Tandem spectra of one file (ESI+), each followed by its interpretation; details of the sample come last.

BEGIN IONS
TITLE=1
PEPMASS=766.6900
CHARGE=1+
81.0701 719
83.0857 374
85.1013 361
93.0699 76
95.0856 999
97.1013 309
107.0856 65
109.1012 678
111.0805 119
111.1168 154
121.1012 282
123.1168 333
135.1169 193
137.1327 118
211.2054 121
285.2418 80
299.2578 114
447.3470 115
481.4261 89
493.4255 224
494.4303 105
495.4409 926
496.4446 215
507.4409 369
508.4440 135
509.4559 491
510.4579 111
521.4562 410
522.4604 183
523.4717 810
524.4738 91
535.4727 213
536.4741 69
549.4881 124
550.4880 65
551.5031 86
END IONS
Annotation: [M+NH4]+ of TG 44:1, C47H88O6 (rule-based lipid annotation). Only the total of carbons and double bonds is known. Retention time: 545 s.
Peak formulas, by exact mass: m/z 81.0701 C6H9+; m/z 83.0857 C6H11+; m/z 85.1013 C6H13+; m/z 93.0699 C7H9+; m/z 95.0856 C7H11+; m/z 97.1013 C7H13+; m/z 107.0856 C8H11+; m/z 109.1012 C8H13+; m/z 111.0805 C7H11O+; m/z 111.1168 C8H15+; m/z 121.1012 C9H13+; m/z 123.1168 C9H15+; m/z 135.1169 C10H15+; m/z 137.1327 C10H17+; m/z 211.2054 C14H27O+; m/z 285.2418 C17H33O3+; m/z 299.2578 C18H35O3+; m/z 481.4261 C30H57O4+; m/z 493.4255 C31H57O4+; m/z 495.4409 C31H59O4+; m/z 507.4409 C32H59O4+; m/z 509.4559 C32H61O4+; m/z 521.4562 C33H61O4+; m/z 523.4717 C33H63O4+; m/z 535.4727 C34H63O4+; m/z 549.4881 C35H65O4+; m/z 550.4880 C34H64NO4+; m/z 551.5031 C35H67O4+

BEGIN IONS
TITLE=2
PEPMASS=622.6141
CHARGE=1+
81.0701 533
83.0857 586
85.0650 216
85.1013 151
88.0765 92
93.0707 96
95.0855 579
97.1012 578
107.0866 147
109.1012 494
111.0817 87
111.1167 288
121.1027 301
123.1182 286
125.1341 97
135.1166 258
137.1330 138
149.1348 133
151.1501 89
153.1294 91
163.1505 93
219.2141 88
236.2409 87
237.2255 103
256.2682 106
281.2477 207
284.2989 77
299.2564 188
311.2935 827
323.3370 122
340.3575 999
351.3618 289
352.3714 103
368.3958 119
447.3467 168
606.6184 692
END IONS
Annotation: Ion formula probably C40H80NO3+. Confidence 0.56. Retention time: 545 s.
Peak formulas, by exact mass: m/z 81.0701 C6H9+; m/z 83.0857 C6H11+; m/z 85.0650 C5H9O+; m/z 85.1013 C6H13+; m/z 88.0765 C4H10NO+; m/z 93.0707 C7H9+; m/z 95.0855 C7H11+; m/z 97.1012 C7H13+; m/z 107.0866 C8H11+; m/z 109.1012 C8H13+; m/z 111.0817 C7H11O+; m/z 111.1167 C8H15+; m/z 121.1027 C9H13+; m/z 123.1182 C9H15+; m/z 135.1166 C10H15+; m/z 137.1330 C10H17+; m/z 281.2477 C18H33O2+; m/z 299.2564 C18H35O3+; m/z 311.2935 C20H39O2+; m/z 340.3575 C22H46NO+; m/z 351.3618 C24H47O+

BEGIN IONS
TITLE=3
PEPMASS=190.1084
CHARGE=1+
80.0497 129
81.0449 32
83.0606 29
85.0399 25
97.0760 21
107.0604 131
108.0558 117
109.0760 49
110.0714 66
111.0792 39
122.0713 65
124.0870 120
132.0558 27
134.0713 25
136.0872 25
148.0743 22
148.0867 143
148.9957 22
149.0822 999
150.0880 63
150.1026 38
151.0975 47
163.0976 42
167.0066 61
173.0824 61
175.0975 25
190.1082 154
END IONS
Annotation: Composition C9H12N5+; not identified further. Confidence 0.97. Retention time: 546 s.
Peak formulas, by exact mass: m/z 80.0497 C5H6N+; m/z 107.0604 C6H7N2+; m/z 108.0558 C5H6N3+; m/z 109.0760 C6H9N2+; m/z 110.0714 C5H8N3+; m/z 122.0713 C6H8N3+; m/z 124.0870 C6H10N3+; m/z 148.0867 C8H10N3+; m/z 149.0822 C7H9N4+; m/z 151.0975 C7H11N4+; m/z 163.0976 C8H11N4+; m/z 173.0824 C9H9N4+; m/z 190.1082 C9H12N5+ precursor

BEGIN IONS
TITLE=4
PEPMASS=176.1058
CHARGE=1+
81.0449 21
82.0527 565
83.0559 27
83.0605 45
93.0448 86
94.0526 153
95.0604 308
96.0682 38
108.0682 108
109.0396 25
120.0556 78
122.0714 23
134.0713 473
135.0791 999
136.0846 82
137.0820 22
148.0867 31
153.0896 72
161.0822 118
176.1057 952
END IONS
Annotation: Composition C9H15NNaO+; not identified further. Another ion of the same compound would help confirm this. Confidence 0.91. Retention time: 546 s.

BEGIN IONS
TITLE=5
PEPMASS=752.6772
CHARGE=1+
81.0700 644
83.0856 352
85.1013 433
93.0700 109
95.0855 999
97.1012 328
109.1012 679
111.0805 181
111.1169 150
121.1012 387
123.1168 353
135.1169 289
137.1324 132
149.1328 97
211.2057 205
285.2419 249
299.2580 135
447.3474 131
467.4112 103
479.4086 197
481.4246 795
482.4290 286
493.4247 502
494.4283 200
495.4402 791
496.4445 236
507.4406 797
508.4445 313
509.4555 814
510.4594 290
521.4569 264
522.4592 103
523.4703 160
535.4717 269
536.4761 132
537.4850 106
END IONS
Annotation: [M+NH4]+ of TG 43:1, C46H86O6 (rule-based lipid annotation). Retention time: 547 s.
Peak formulas, by exact mass: m/z 81.0700 C6H9+; m/z 83.0856 C6H11+; m/z 85.1013 C6H13+; m/z 93.0700 C7H9+; m/z 95.0855 C7H11+; m/z 97.1012 C7H13+; m/z 109.1012 C8H13+; m/z 111.0805 C7H11O+; m/z 111.1169 C8H15+; m/z 121.1012 C9H13+; m/z 123.1168 C9H15+; m/z 135.1169 C10H15+; m/z 137.1324 C10H17+; m/z 149.1328 C11H17+; m/z 211.2057 C14H27O+; m/z 285.2419 C17H33O3+; m/z 299.2580 C18H35O3+; m/z 467.4112 C29H55O4+; m/z 479.4086 C30H55O4+; m/z 481.4246 C30H57O4+; m/z 493.4247 C31H57O4+; m/z 495.4402 C31H59O4+; m/z 507.4406 C32H59O4+; m/z 509.4555 C32H61O4+; m/z 521.4569 C33H61O4+; m/z 523.4703 C33H63O4+; m/z 535.4717 C34H63O4+; m/z 537.4850 C34H65O4+

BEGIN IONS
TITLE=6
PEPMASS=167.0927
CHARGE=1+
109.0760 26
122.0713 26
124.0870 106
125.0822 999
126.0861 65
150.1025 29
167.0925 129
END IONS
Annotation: Ion C7H11N4O+, likely [M+H]+ of C7H10N4O; structure open. Likely class: Organonitrogen compounds. Confidence 0.95. Retention time: 547 s.
Candidates for C7H10N4O [M+H]+, with the chance of each: CC(=O)Nc1nc(C)nc(C)n1 (in silico), p=6%; CC(=O)Nc1nnc(C)c(C)n1 (in silico), p=5%; N-[6-(methylamino)pyrimidin-4-yl]acetamide, CNc1cc(NC(C)=O)ncn1, p=4%; none of these, p=85%
Peak formulas, by exact mass: m/z 124.0870 C6H10N3+; m/z 125.0822 C5H9N4+; m/z 167.0925 C7H11N4O+ precursor

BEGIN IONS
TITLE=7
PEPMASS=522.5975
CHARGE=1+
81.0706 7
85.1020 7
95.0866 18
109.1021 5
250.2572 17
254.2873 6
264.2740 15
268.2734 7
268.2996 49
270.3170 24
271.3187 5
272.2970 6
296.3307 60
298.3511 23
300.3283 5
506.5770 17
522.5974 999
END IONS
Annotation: Composition C36H76N+; not identified further. Likely class: Organonitrogen compounds. Confidence 0.94. Retention time: 547 s.
Candidates for C36H76N [M]+, with the chance of each: hexadecyl-dimethyl-octadecylazanium, CCCCCCCCCCCCCCCCCC[N+](C)(C)CCCCCCCCCCCCCCCC, p=24%; CCCCCCCCCCCCCCCC[N+](C)(C)CCCCCCCCC(CC(C)(C)C)C(C)(C)C, p=5%; hexadecyl-dimethyl-octadecan-2-ylazanium, CCCCCCCCCCCCCCCCC(C)[N+](C)(C)CCCCCCCCCCCCCCCC, p=5%; none of these, p=66%
Peak formulas, by exact mass: m/z 85.1020 C6H13+; m/z 268.2996 C18H38N+; m/z 270.3170 C18H40N+; m/z 296.3307 C20H42N+; m/z 522.5974 C36H76N+ precursor

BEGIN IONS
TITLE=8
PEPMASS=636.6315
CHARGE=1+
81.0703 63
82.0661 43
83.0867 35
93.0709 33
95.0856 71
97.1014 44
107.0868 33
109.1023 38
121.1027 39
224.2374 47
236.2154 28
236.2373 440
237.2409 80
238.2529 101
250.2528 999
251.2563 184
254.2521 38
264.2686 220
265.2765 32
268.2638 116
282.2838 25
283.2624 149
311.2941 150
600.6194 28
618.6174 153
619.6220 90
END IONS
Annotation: Ion C41H82NO3+, likely [M+H]+ of C41H81NO3; structure open. Likely class: Sphingolipids. Confidence 0.96. Retention time: 547 s.
Peak formulas, by exact mass: m/z 81.0703 C6H9+; m/z 82.0661 C5H8N+; m/z 95.0856 C7H11+; m/z 97.1014 C7H13+; m/z 224.2374 C15H30N+; m/z 236.2373 C16H30N+; m/z 238.2529 C16H32N+; m/z 250.2528 C17H32N+; m/z 264.2686 C18H34N+; m/z 268.2638 C17H34NO+; m/z 283.2624 C18H35O2+; m/z 311.2941 C20H39O2+; m/z 618.6174 C41H80NO2+

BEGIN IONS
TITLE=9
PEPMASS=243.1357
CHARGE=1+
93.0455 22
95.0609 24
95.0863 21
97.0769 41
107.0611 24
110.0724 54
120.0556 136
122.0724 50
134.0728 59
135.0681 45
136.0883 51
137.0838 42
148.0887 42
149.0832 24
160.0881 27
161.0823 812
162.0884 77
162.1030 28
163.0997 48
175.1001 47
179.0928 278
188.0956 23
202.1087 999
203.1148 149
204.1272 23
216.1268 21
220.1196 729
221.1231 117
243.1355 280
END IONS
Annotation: Composition C12H15N6+; not identified further. Another ion of the same compound would help confirm this. Confidence 0.97. Retention time: 548 s.
Peak formulas, by exact mass: m/z 97.0769 C5H9N2+; m/z 110.0724 C5H8N3+; m/z 120.0556 C6H6N3+; m/z 122.0724 C6H8N3+; m/z 134.0728 C7H8N3+; m/z 136.0883 C7H10N3+; m/z 161.0823 C8H9N4+; m/z 202.1087 C10H12N5+; m/z 243.1355 C12H15N6+ precursor

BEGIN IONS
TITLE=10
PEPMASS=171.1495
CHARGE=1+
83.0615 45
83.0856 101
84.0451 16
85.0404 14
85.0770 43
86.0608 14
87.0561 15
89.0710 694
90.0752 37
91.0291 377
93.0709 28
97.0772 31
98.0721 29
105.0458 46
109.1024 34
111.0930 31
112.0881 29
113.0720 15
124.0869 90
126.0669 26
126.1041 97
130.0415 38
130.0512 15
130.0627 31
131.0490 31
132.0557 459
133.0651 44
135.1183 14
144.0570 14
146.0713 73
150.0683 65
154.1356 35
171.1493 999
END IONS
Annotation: Ion C9H19N2O+, likely [M+H]+ of C9H18N2O; structure open. Confidence 0.92. Retention time: 548 s.
Candidates for C9H18N2O [M+H]+, with the chance of each: 3-Cyclohexyl-1,1-dimethylurea, CN(C)C(=O)NC1CCCCC1, p=14%; none of these, p=86%
Peak formulas, by exact mass: m/z 83.0615 C4H7N2+; m/z 83.0856 C6H11+; m/z 85.0770 C4H9N2+; m/z 89.0710 C3H9N2O+; m/z 93.0709 C7H9+; m/z 97.0772 C5H9N2+; m/z 109.1024 C8H13+; m/z 111.0930 C6H11N2+; m/z 171.1493 C9H19N2O+ precursor

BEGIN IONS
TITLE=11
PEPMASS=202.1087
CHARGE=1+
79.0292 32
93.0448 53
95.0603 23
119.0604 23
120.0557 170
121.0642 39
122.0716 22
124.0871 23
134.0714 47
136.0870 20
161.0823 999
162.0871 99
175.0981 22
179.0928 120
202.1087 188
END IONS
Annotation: Composition C10H12N5+; not identified further. Confidence 0.99. Retention time: 549 s.
Peak formulas, by exact mass: m/z 93.0448 C5H5N2+; m/z 120.0557 C6H6N3+; m/z 134.0714 C7H8N3+; m/z 161.0823 C8H9N4+; m/z 202.1087 C10H12N5+ precursor

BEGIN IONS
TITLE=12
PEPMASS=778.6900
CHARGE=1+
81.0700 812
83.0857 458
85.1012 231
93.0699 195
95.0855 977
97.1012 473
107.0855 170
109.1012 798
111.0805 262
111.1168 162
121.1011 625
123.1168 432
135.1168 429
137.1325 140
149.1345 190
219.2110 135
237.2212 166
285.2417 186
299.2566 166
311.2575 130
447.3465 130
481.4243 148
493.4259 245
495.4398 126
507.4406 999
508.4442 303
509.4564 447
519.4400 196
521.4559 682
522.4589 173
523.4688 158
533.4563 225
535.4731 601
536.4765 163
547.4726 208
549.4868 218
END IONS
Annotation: Lipid: TG 45:2 (C48H88O6, [M+NH4]+). Retention time: 549 s.
Peak formulas, by exact mass: m/z 81.0700 C6H9+; m/z 83.0857 C6H11+; m/z 85.1012 C6H13+; m/z 93.0699 C7H9+; m/z 95.0855 C7H11+; m/z 97.1012 C7H13+; m/z 107.0855 C8H11+; m/z 109.1012 C8H13+; m/z 111.0805 C7H11O+; m/z 111.1168 C8H15+; m/z 121.1011 C9H13+; m/z 123.1168 C9H15+; m/z 135.1168 C10H15+; m/z 137.1325 C10H17+; m/z 219.2110 C16H27+; m/z 237.2212 C16H29O+; m/z 285.2417 C17H33O3+; m/z 299.2566 C18H35O3+; m/z 311.2575 C19H35O3+; m/z 481.4243 C30H57O4+; m/z 493.4259 C31H57O4+; m/z 495.4398 C31H59O4+; m/z 507.4406 C32H59O4+; m/z 509.4564 C32H61O4+; m/z 519.4400 C33H59O4+; m/z 521.4559 C33H61O4+; m/z 523.4688 C33H63O4+; m/z 533.4563 C34H61O4+; m/z 535.4731 C34H63O4+; m/z 547.4726 C35H63O4+; m/z 549.4868 C35H65O4+

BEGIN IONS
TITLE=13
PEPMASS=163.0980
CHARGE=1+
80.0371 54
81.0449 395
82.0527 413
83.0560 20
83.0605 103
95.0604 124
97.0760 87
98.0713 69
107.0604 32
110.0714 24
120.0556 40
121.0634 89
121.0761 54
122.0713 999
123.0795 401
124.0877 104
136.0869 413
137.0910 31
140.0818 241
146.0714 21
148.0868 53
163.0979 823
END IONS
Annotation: Composition C8H11N4+; not identified further. Confidence 1.00. Retention time: 550 s.
Peak formulas, by exact mass: m/z 81.0449 C4H5N2+; m/z 83.0605 C4H7N2+; m/z 95.0604 C5H7N2+; m/z 97.0760 C5H9N2+; m/z 98.0713 C4H8N3+; m/z 120.0556 C6H6N3+; m/z 121.0761 C7H9N2+; m/z 122.0713 C6H8N3+; m/z 124.0877 C6H10N3+; m/z 136.0869 C7H10N3+; m/z 163.0979 C8H11N4+ precursor

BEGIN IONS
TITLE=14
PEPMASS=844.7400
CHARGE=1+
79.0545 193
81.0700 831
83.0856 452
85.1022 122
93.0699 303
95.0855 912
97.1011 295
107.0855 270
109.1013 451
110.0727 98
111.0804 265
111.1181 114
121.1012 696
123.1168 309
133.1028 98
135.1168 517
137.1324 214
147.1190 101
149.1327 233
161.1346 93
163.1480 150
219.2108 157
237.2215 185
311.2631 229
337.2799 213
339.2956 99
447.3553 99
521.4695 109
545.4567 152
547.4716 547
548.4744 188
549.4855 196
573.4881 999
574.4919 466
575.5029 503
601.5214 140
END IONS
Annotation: Composition C53H98NO6+; not identified further. Likely class: Glycerolipids. Confidence 1.00. Retention time: 550 s.
Peak formulas, by exact mass: m/z 79.0545 C6H7+; m/z 81.0700 C6H9+; m/z 83.0856 C6H11+; m/z 85.1022 C6H13+; m/z 93.0699 C7H9+; m/z 95.0855 C7H11+; m/z 97.1011 C7H13+; m/z 107.0855 C8H11+; m/z 109.1013 C8H13+; m/z 111.0804 C7H11O+; m/z 111.1181 C8H15+; m/z 121.1012 C9H13+; m/z 123.1168 C9H15+; m/z 135.1168 C10H15+; m/z 137.1324 C10H17+; m/z 149.1327 C11H17+; m/z 163.1480 C12H19+; m/z 219.2108 C16H27+; m/z 237.2215 C16H29O+; m/z 545.4567 C35H61O4+; m/z 547.4716 C35H63O4+; m/z 549.4855 C35H65O4+; m/z 573.4881 C37H65O4+; m/z 575.5029 C37H67O4+; m/z 601.5214 C39H69O4+

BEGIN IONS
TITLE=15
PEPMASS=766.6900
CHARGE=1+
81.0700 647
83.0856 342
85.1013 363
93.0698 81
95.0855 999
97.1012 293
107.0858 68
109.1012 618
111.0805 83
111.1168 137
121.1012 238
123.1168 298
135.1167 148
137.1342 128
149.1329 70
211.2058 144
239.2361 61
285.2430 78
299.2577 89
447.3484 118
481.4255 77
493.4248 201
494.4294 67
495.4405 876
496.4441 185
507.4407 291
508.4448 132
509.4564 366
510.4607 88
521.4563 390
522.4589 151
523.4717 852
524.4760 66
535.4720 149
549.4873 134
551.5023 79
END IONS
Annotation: triacylglycerol; TG 44:1; C47H88O6; [M+NH4]+. Retention time: 551 s.
Peak formulas, by exact mass: m/z 81.0700 C6H9+; m/z 83.0856 C6H11+; m/z 85.1013 C6H13+; m/z 93.0698 C7H9+; m/z 95.0855 C7H11+; m/z 97.1012 C7H13+; m/z 107.0858 C8H11+; m/z 109.1012 C8H13+; m/z 111.0805 C7H11O+; m/z 111.1168 C8H15+; m/z 121.1012 C9H13+; m/z 123.1168 C9H15+; m/z 135.1167 C10H15+; m/z 149.1329 C11H17+; m/z 211.2058 C14H27O+; m/z 239.2361 C16H31O+; m/z 285.2430 C17H33O3+; m/z 299.2577 C18H35O3+; m/z 481.4255 C30H57O4+; m/z 493.4248 C31H57O4+; m/z 495.4405 C31H59O4+; m/z 507.4407 C32H59O4+; m/z 509.4564 C32H61O4+; m/z 521.4563 C33H61O4+; m/z 523.4717 C33H63O4+; m/z 535.4720 C34H63O4+; m/z 549.4873 C35H65O4+; m/z 551.5023 C35H67O4+

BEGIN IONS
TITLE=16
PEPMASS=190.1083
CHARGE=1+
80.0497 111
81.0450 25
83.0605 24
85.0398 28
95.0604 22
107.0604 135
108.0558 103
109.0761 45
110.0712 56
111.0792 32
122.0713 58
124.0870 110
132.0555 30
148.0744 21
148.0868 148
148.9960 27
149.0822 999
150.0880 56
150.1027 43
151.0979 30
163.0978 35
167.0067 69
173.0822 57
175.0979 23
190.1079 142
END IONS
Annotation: Composition C9H12N5+; not identified further. Confidence 0.97. Retention time: 552 s.
Peak formulas, by exact mass: m/z 80.0497 C5H6N+; m/z 107.0604 C6H7N2+; m/z 108.0558 C5H6N3+; m/z 109.0761 C6H9N2+; m/z 110.0712 C5H8N3+; m/z 122.0713 C6H8N3+; m/z 124.0870 C6H10N3+; m/z 148.0868 C8H10N3+; m/z 149.0822 C7H9N4+; m/z 150.1027 C8H12N3+; m/z 173.0822 C9H9N4+; m/z 190.1079 C9H12N5+ precursor

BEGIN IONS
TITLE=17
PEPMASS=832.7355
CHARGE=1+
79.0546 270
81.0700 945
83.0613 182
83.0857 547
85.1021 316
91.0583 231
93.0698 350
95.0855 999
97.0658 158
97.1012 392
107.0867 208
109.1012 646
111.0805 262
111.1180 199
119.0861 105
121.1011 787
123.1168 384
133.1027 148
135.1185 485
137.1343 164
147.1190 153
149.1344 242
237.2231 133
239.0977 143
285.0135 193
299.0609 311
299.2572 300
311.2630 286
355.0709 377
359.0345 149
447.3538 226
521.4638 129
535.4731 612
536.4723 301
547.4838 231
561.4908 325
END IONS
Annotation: Composition C52H98NO6+; not identified further. Likely class: Glycerolipids. Confidence 0.99. Retention time: 552 s.
Peak formulas, by exact mass: m/z 79.0546 C6H7+; m/z 81.0700 C6H9+; m/z 83.0857 C6H11+; m/z 85.1021 C6H13+; m/z 93.0698 C7H9+; m/z 95.0855 C7H11+; m/z 97.0658 C6H9O+; m/z 97.1012 C7H13+; m/z 107.0867 C8H11+; m/z 109.1012 C8H13+; m/z 111.0805 C7H11O+; m/z 111.1180 C8H15+; m/z 119.0861 C9H11+; m/z 121.1011 C9H13+; m/z 123.1168 C9H15+; m/z 237.2231 C16H29O+; m/z 299.2572 C18H35O3+; m/z 535.4731 C34H63O4+; m/z 536.4723 C33H62NO4+; m/z 561.4908 C36H65O4+

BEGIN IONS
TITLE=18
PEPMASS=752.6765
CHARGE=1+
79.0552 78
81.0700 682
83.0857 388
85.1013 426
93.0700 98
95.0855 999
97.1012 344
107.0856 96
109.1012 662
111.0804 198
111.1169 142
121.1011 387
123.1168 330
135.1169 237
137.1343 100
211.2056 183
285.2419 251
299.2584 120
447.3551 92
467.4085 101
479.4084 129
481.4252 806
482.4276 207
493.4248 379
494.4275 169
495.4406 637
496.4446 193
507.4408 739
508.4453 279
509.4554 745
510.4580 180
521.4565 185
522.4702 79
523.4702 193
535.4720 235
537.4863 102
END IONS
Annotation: triacylglycerol; TG 43:1; C46H86O6; [M+NH4]+. Retention time: 553 s.
Peak formulas, by exact mass: m/z 79.0552 C6H7+; m/z 81.0700 C6H9+; m/z 83.0857 C6H11+; m/z 85.1013 C6H13+; m/z 93.0700 C7H9+; m/z 95.0855 C7H11+; m/z 97.1012 C7H13+; m/z 107.0856 C8H11+; m/z 109.1012 C8H13+; m/z 111.0804 C7H11O+; m/z 111.1169 C8H15+; m/z 121.1011 C9H13+; m/z 123.1168 C9H15+; m/z 135.1169 C10H15+; m/z 211.2056 C14H27O+; m/z 285.2419 C17H33O3+; m/z 299.2584 C18H35O3+; m/z 467.4085 C29H55O4+; m/z 479.4084 C30H55O4+; m/z 481.4252 C30H57O4+; m/z 493.4248 C31H57O4+; m/z 495.4406 C31H59O4+; m/z 507.4408 C32H59O4+; m/z 509.4554 C32H61O4+; m/z 521.4565 C33H61O4+; m/z 523.4702 C33H63O4+; m/z 535.4720 C34H63O4+; m/z 537.4863 C34H65O4+

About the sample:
Mass spectrometer: Q Exactive
Preparation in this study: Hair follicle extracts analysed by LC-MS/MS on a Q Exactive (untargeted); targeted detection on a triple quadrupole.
This injection: run type: standard
Dataset: hair follicles propimycin detection
